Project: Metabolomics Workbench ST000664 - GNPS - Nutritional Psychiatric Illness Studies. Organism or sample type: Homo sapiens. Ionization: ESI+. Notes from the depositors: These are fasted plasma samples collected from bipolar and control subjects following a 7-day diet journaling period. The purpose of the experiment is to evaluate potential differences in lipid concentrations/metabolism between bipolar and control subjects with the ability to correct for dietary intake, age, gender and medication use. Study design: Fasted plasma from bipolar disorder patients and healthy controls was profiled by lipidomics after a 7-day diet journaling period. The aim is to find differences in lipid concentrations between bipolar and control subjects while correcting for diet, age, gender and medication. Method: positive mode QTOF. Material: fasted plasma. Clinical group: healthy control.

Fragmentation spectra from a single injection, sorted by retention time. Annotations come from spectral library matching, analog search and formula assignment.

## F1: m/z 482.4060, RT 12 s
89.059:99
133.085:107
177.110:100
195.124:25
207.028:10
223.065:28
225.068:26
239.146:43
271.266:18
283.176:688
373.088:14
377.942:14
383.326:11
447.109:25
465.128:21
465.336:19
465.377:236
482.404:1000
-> Assigned ions: 465.377 C25H53O7+, 283.176 C12H27O7+. Likely formula C25H52O7 ([M+NH4]+, ion C25H56NO7+). Class: Organooxygen compounds. Estimated probability 0.93.
Possible structures for C25H52O7 [M+NH4]+ (probability): CCCCCCCCCCCCCOCCOCCOCCOCCOCCOCCO: 20%; CCCCCCCCCCCC(C)OCCOCCOCCOCCOCCOCCO (in silico): 10%; other: 70%

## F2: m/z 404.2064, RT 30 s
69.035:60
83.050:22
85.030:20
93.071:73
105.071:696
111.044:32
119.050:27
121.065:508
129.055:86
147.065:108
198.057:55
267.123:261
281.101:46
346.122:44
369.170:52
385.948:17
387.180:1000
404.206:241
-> Peaks explained: 387.180 C22H27O6+, 267.123 C14H19O5+, 121.065 C8H9O+, 105.071 C8H9+. Likely formula C22H26O6 ([M+NH4]+, ion C22H30NO6+). Estimated probability 0.99.
Possible structures for C22H26O6 [M+NH4]+ (probability): Cc1ccc(C2OC3COC(c4ccc(C)cc4)OC3C(C(O)CO)O2)cc1: 47%; Cc1cccc(C2OC3COC(c4cccc(C)c4)OC3C(C(O)CO)O2)c1: 6%; Cc1ccccc1C1OC2COC(c3ccccc3C)OC2C(C(O)CO)O1: 5%; Cc1ccc(C2OCC(C3OC(c4ccc(C)cc4)OC3C(O)CO)O2)cc1: 4%; other: 38%

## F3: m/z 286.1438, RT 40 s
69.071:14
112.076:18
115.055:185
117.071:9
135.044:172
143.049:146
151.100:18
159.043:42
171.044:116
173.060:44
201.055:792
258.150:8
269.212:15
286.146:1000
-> Neutral formula C17H19NO3 ([M+H]+); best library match Piperine, SMILES O=C(C=CC=Cc1ccc2c(c1)OCO2)N1CCCCC1.

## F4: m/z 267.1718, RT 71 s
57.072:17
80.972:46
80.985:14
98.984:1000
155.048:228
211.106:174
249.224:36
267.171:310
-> Tributyl phosphate, CCCCOP(=O)(OCCCC)OCCCC; C12H27O4P, [M+H]+. No standard was run. Class: Organic phosphoric acids and derivatives. Estimated probability 0.92.
Possible structures for C12H27O4P [M+H]+ (probability): Tributyl phosphate, CCCCOP(=O)(OCCCC)OCCCC: 92%; other: 8%

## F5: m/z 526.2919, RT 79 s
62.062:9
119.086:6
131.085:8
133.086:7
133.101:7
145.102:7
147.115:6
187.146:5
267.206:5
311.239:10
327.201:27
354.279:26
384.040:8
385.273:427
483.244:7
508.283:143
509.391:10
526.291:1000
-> [M+H]+ of LPE 22:6, C27H44NO7P (rule-based lipid annotation).

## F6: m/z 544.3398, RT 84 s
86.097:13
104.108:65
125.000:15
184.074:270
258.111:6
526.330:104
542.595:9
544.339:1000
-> Fragment formulas: 526.330 C28H49NO6P+, 184.074 C5H15NO4P+, 125.000 C2H6O4P+, 104.108 C5H14NO+. lysophosphatidylcholine; LPC 20:4; C28H50NO7P; [M+H]+. Double-bond position and branching are not determined.

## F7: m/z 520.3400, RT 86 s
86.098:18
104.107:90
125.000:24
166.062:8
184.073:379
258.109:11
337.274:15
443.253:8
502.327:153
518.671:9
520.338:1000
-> Peaks explained: 502.327 C26H49NO6P+, 184.073 C5H15NO4P+, 125.000 C2H6O4P+, 104.107 C5H14NO+, 86.098 C5H12N+. LPC 18:2, C26H50NO7P, [M+H]+; lysophosphatidylcholine by its class-specific fragments. Double-bond position and branching are not determined.

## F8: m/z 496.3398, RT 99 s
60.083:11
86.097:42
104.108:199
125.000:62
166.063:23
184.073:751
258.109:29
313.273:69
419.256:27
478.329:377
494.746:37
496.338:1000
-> Level 3: LPC 16:0 | C24H50NO7P | [M+H]+. The spectrum gives chain length, not branching or attachment site.

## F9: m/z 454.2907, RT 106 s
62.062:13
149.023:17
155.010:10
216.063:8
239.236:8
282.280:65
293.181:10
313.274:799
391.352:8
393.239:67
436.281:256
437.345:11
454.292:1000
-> Lipid: LPE 16:0 (C21H44NO7P, [M+H]+). The spectrum gives chain length, not branching or attachment site.

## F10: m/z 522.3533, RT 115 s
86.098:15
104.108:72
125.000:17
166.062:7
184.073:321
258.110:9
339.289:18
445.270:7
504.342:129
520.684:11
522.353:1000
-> Assigned ions: 504.342 C26H51NO6P+, 184.073 C5H15NO4P+. LPC 18:1, C26H52NO7P, [M+H]+; lysophosphatidylcholine by its class-specific fragments.

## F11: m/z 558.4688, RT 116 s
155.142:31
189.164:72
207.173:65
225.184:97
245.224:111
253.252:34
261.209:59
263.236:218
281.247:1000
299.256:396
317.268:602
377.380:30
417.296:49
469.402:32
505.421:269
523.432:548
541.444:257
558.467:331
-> Assigned ions: 523.432 C32H59O5+, 317.268 C18H37O4+, 299.256 C18H35O3+, 281.247 C18H33O2+. Tentative composition C32H64NO6+. Estimated probability 0.89.

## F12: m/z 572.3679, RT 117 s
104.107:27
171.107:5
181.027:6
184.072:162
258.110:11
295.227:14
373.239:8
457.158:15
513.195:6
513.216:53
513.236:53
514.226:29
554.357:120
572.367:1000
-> Peaks explained: 554.357 C30H53NO6P+, 184.072 C5H15NO4P+, 104.107 C5H14NO+. lysophosphatidylcholine; LPC 22:4; C30H54NO7P; [M+H]+. Double-bond position and branching are not determined.

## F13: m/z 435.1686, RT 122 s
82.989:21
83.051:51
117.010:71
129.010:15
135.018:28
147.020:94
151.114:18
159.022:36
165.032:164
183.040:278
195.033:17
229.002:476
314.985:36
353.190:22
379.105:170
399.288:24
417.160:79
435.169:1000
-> Assigned ions: 417.160 C19H31O6P2+, 379.105 C15H25O7P2+, 229.002 C5H11O6P2+, 147.020 C5H8O3P+. Likely formula C19H32O7P2 ([M+H]+, ion C19H33O7P2+). Estimated probability 0.94.
Possible structures for C19H32O7P2 [M+H]+ (probability): CC(C)(C)c1ccc(OP2OCC(CO)(COP(O)O)CO2)c(C(C)(C)C)c1 (in silico): 20%; other: 80%

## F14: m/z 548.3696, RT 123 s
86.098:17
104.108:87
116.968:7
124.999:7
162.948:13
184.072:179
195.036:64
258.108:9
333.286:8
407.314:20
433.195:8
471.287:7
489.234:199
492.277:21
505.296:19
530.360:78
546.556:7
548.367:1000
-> Fragment formulas: 530.360 C28H53NO6P+, 407.314 C25H43O4+, 258.108 C8H21NO6P+, 184.072 C5H15NO4P+, 104.108 C5H14NO+. [M+H]+ of LPC 20:2, C28H54NO7P (rule-based lipid annotation). The chain is known only by its carbons and double bonds.

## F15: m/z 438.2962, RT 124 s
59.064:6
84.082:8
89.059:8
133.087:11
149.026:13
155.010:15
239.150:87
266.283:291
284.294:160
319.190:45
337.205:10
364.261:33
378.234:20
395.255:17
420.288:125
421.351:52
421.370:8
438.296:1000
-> Peaks explained: 284.294 C18H38NO+, 266.283 C18H36N+. Level 3: C21H44NO6P | [M+H]+ | LPE O-16:1 or isomer.

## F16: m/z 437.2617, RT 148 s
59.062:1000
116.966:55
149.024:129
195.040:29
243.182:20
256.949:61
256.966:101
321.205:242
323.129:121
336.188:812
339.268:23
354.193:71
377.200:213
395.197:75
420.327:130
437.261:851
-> No confident match or formula.

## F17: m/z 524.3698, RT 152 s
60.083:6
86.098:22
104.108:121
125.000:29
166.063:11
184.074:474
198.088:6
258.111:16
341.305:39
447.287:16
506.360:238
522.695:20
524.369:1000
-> Fragments are those of a lysophosphatidylcholine. Mass fits LPC 18:0, C26H54NO7P, as [M+H]+. The spectrum gives chain length, not branching or attachment site.

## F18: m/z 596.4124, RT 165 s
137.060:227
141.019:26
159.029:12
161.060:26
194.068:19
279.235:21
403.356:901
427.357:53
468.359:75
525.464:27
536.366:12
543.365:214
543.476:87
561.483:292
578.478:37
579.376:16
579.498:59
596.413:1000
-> Likely formula C33H54O8 ([M+NH4]+, ion C33H58NO8+). Estimated probability 0.98.

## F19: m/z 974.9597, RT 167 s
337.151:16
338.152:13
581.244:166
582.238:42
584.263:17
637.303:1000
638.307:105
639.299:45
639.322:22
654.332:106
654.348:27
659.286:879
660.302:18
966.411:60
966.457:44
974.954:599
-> No confident match or formula.

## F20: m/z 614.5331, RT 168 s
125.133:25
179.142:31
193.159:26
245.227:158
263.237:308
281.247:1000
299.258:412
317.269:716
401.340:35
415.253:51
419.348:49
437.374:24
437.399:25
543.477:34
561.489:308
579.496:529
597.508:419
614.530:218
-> Likely formula C36H68O6 ([M+NH4]+, ion C36H72NO6+). Estimated probability 0.91.

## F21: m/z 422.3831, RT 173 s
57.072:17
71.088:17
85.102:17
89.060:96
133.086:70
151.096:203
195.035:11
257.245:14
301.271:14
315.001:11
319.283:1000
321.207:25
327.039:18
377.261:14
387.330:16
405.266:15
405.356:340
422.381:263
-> Likely formula C23H48O5 ([M+NH4]+, ion C23H52NO5+). Estimated probability 0.97.

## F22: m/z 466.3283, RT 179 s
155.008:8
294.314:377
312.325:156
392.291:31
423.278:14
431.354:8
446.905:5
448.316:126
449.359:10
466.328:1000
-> Likely formula C23H48NO6P ([M+H]+, ion C23H49NO6P+). Class: Glycerophospholipids. Estimated probability 0.98.

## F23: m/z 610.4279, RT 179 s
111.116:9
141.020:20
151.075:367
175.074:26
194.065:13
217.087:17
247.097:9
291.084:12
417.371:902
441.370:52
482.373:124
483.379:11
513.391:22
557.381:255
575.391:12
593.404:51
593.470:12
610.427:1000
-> Likely formula C34H56O8 ([M+NH4]+, ion C34H60NO8+). Estimated probability 1.00.
Possible structures for C34H56O8 [M+NH4]+ (probability): Cc1c(OC2OC(C(=O)O)C(O)C(O)C2O)cc2c(c1C)OC(C)(CCCC(C)CCCC(C)CCCC(C)C)CC2 (in silico): 19%; other: 81%

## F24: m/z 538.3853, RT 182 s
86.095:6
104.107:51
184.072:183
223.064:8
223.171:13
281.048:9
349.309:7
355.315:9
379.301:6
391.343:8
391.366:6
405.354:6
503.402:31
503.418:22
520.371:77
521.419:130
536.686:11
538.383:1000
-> lysophosphatidylcholine; LPC 19:0; C27H56NO7P; [M+H]+. The spectrum gives chain length, not branching or attachment site.

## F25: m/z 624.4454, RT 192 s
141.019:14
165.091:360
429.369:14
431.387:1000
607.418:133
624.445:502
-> Likely formula C35H58O8 ([M+NH4]+, ion C35H62NO8+). Estimated probability 1.00.
Possible structures for C35H58O8 [M+NH4]+ (probability): Cc1c(C)c2c(c(C)c1OC1OC(C(=O)O)C(O)C(O)C1O)CCC(C)(CCCC(C)CCCC(C)CCCC(C)C)O2 (in silico): 23%; other: 77%

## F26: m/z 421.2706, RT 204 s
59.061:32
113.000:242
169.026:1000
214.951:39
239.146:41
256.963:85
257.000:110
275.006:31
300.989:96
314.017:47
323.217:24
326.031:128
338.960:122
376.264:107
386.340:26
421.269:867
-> No annotation.

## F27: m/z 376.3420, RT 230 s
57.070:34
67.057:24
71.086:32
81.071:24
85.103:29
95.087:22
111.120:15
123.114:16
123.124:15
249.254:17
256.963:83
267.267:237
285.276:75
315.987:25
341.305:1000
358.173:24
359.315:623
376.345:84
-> Likely formula C21H42O4 ([M+NH4]+, ion C21H46NO4+). Class: Glycerolipids. Estimated probability 1.00.

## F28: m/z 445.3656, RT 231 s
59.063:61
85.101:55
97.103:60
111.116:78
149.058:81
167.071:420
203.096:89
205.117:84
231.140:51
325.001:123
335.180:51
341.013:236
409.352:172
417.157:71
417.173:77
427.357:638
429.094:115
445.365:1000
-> Peaks explained: 427.357 C29H47O2+, 167.071 C9H11O3+, 111.116 C8H15+, 85.101 C6H13+. The ion is C29H49O3+. Class: Steroids and steroid derivatives. Estimated probability 0.95.

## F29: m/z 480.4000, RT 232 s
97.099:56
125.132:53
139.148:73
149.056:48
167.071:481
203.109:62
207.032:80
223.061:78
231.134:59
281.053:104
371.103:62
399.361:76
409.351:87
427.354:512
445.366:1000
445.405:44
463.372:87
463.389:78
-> Likely formula C29H50O4 ([M+NH4]+, ion C29H54NO4+). Estimated probability 0.95.
Possible structures for C29H50O4 [M+NH4]+ (probability): Alpha-Tocospiro A, CC(=O)C1(O)C(C)=C(C)C(=O)C12CCC(C)(CCCC(C)CCCC(C)CCCC(C)C)O2: 11%; Cc1c(C)c2c(c(C(O)O)c1O)CCC(C)(CCCC(C)CCCC(C)CCCC(C)C)O2: 8%; CC1=C(C)C(=O)C2(CCC(C)(O)CCCC(C)CCCC(C)CCCC(C)C)OC2(C)C1=O: 5%; CC1=C(C)C(=O)C(CCC(C)(O)CCCC(C)CCCC(C)CCCC(C)CO)=C(C)C1=O: 5%; other: 71%
